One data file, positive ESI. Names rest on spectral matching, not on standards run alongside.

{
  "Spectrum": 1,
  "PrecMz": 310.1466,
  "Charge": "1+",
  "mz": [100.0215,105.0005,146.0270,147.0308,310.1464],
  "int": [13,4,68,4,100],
  "annotation": ["C4H6NS+","C3H5O2S+","C5H8NO2S+ (C11H16O lost)","","C16H24NO3S+ (precursor)"]
}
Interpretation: Level 4: C16H23NO3S | [M+H]+. Eluted at 99 s.

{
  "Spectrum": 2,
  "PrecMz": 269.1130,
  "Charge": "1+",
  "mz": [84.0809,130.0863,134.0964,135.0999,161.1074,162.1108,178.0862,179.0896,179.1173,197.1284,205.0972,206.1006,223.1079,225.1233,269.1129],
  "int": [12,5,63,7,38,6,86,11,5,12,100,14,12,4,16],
  "annotation": ["C5H10N+ (C7H7NO5 lost)","C6H12NO2+ (C6H5NO3 lost)","C9H12N+ (C3H5NO5 lost)","","C10H13N2+ (C2H4O5 lost)","","C10H12NO2+ (C2H5NO3 lost)","","C10H15N2O+ (C2H2O4 lost)","C10H17N2O2+ (C2O3 lost)","C11H13N2O2+ (CH2O2 + H2O lost)","","C11H15N2O3+ (CH2O2 lost)","C11H17N2O3+ (CO2 lost)","C12H17N2O5+ (precursor)"]
}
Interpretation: Likely formula C12H16N2O5 ([M+H]+, ion C12H17N2O5+). Class: Carboxylic acids and derivatives. Eluted at 99 s.
Candidates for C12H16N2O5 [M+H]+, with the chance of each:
NC(CCCCn1c(C=O)ccc1C(=O)O)C(=O)O (in silico) 0.18
none of these 0.82

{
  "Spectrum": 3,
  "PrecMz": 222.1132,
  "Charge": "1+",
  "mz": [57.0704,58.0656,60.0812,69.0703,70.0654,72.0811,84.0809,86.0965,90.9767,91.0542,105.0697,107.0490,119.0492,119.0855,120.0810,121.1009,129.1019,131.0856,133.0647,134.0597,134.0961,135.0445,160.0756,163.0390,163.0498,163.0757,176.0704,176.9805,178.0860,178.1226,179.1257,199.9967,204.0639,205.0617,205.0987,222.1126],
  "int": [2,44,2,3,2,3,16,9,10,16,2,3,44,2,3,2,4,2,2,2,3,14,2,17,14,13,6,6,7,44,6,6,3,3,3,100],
  "annotation": ["C4H9+ (C8H7NO3 lost)","C3H8N+ (C9H8O3 lost)","C3H10N+ (C9H6O3 lost)","C5H9+ (C7H7NO3 lost)","C4H8N+ (C8H8O3 lost)","C4H10N+ (C8H6O3 lost)","C5H10N+ (C7H6O3 lost)","C5H12N+ (C7H4O3 lost)","","C7H7+ (C5H9NO3 lost)","C8H9+ (C4H7NO3 lost)","C7H7O+ (C5H9NO2 lost)","C8H7O+ (C4H9NO2 lost)","C9H11+ (C3H5NO3 lost)","C8H10N+ (C4H6O3 lost)","","","C10H11+ (C2H5NO3 lost)","C9H9O+ (C3H7NO2 lost)","C8H8NO+ (C4H8O2 lost)","C9H12N+ (C3H4O3 lost)","C8H7O2+ (C4H9NO lost)","C10H10NO+ (C2H6O2 lost)","C9H7O3+ (C3H9N lost)","","C10H11O2+ (C2H5NO lost)","C10H10NO2+ (C2H6O lost)","","C10H12NO2+ (C2H4O lost)","C11H16NO+ (CO2 lost)","","","","","","C12H16NO3+ (precursor)"]
}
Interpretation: The ion is C12H16NO3+. Eluted at 100 s.
Candidates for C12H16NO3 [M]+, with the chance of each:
C[N+](C)(C)CC(=O)c1ccc(C(=O)O)cc1 (in silico) 0.09
C[N+](C)(C)C(C(=O)O)C(=O)c1ccccc1 (in silico) 0.07
none of these 0.84

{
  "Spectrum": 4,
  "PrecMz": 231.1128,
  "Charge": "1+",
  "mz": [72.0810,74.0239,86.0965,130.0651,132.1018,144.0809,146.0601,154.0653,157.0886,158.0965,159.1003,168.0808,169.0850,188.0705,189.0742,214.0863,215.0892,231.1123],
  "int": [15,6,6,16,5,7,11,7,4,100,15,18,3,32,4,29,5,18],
  "annotation": ["","C2H4NO2+ (C11H11N lost)","","C9H8N+ indolylmethyl (quinolinium)","","C10H10N+ (C3H5NO2 lost)","C9H8NO+ (C4H7NO lost)","C11H8N+ (C2H7NO2 lost)","","C11H12N+ (C2H3NO2 lost)","","C12H10N+ (CH5NO2 lost)","","C11H10NO2+ (C2H5N lost)","","C13H12NO2+ (NH3 lost)","","C13H15N2O2+ (precursor)"]
}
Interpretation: Level 2: Tetrahydroharman-3-carboxylic acid | C13H14N2O2 | [M+H]+ | CC1NC(C(=O)O)Cc2c1[nH]c1ccccc21. (Alkaloids and derivatives / Harmala alkaloids). Eluted at 102 s.

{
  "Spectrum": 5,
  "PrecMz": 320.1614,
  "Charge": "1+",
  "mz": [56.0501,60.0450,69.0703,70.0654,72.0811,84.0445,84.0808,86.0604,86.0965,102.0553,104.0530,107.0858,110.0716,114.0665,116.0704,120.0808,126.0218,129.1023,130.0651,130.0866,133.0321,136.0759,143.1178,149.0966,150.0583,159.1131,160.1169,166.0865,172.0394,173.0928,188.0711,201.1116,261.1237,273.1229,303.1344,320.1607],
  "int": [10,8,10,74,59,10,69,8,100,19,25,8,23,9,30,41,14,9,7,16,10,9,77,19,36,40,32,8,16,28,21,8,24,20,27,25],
  "annotation": ["C3H6N+","C2H6NO+","C5H9+","C4H8N+","C4H10N+","C4H6NO+","C5H10N+","C4H8NO+","C5H12N+","C4H8NO2+","C4H10NS+","C8H11+","C5H8N3+","C4H8N3O+","C5H10NO2+","C8H10N+","C2H8NO3S+ (C11H18N2O lost)","C6H13N2O+ (C7H13NO3S lost)","C9H8N+ (C4H18N2O4S lost)","C6H12NO2+ (C7H14N2O2S lost)","C5H9O2S+ (C8H17N3O2 lost)","C8H10NO+ (C5H16N2O3S lost)","C7H15N2O+ (C6H11NO3S lost)","C10H13O+ (C3H13N3O3S lost)","C5H12NO2S+ (C8H14N2O2 lost)","C7H15N2O2+ (C6H11NO2S lost)","","C9H12NO2+ (C4H14N2O2S lost)","","C7H13N2O3+ (C6H13NOS lost)","","C10H17O4+ (C3H9N3S lost)","","","","C13H26N3O4S+ (precursor)"]
}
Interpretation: Likely formula C13H25N3O4S ([M+H]+, ion C13H26N3O4S+). Eluted at 105 s.

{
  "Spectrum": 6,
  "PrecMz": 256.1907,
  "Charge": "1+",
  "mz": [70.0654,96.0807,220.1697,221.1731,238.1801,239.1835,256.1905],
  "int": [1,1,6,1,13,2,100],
  "annotation": ["","C6H10N+ (C8H16O3 lost)","C14H22NO+ (2 H2O lost)","","C14H24NO2+ (H2O lost)","","C14H26NO3+ (precursor)"]
}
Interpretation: Likely formula C14H25NO3 ([M+H]+, ion C14H26NO3+). Eluted at 106 s.

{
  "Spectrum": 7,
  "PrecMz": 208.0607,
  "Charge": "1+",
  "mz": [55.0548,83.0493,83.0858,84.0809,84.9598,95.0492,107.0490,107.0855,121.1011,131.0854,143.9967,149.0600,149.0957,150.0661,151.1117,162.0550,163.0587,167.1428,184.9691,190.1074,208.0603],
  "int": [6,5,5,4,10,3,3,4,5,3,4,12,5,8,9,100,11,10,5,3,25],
  "annotation": ["C4H7+ (C6H3NO4 lost)","C5H7O+ (C5H3NO3 lost)","","","","","","","","","","C9H9O2+ (CHNO2 lost)","","","","C9H8NO2+ (CH2O2 lost)","","","","","C10H10NO4+ (precursor)"]
}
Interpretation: Likely formula C10H9NO4 ([M+H]+, ion C10H10NO4+). Eluted at 109 s.

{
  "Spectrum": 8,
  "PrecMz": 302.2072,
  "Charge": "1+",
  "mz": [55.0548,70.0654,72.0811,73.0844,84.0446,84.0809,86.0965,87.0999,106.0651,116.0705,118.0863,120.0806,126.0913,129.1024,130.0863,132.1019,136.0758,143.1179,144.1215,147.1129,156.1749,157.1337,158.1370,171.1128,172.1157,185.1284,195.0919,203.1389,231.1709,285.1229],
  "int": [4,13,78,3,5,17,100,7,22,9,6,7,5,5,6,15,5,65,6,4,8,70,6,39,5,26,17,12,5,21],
  "annotation": ["C4H7+","C4H8N+","C4H10N+","","C4H6NO+","C5H10N+","C5H12N+","","C7H8N+ (C7H20N2O4 lost)","C5H10NO2+ (C9H18N2O2 lost)","C5H12NO2+ (C9H16N2O2 lost)","C8H10N+ (C6H18N2O4 lost)","C7H12NO+ (C7H16N2O3 lost)","C6H13N2O+ (C8H15NO3 lost)","C6H12NO2+ (C8H16N2O2 lost)","C6H14NO2+ (C8H14N2O2 lost)","C8H10NO+ (C6H18N2O3 lost)","C7H15N2O+ (C7H13NO3 lost)","","C6H15N2O2+ (C8H13NO2 lost)","C10H22N+ (C4H6N2O4 lost)","C8H17N2O+ (C6H11NO3 lost)","","C8H15N2O2+ (C6H13NO2 lost)","","C9H17N2O2+ (C5H11NO2 lost)","","C9H19N2O3+ (C5H9NO lost)","C11H23N2O3+ (C3H5NO lost)",""]
}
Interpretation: Likely formula C14H27N3O4 ([M+H]+, ion C14H28N3O4+). Eluted at 109 s.
Candidates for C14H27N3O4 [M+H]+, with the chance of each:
Ala-Val-Ile, CCC(C)C(NC(=O)C(NC(=O)C(C)N)C(C)C)C(=O)O 0.17
Ala-Val-Leu, CC(C)CC(NC(=O)C(NC(=O)C(C)N)C(C)C)C(=O)O 0.12
none of these 0.71

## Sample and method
Organism or sample type: Mus musculus
Mass spectrometer: Q Exactive
Study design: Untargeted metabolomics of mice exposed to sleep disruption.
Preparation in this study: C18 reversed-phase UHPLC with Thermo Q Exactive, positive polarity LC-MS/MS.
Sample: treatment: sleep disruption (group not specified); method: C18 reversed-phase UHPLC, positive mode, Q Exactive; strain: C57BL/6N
Data set: ONR MouseStudy
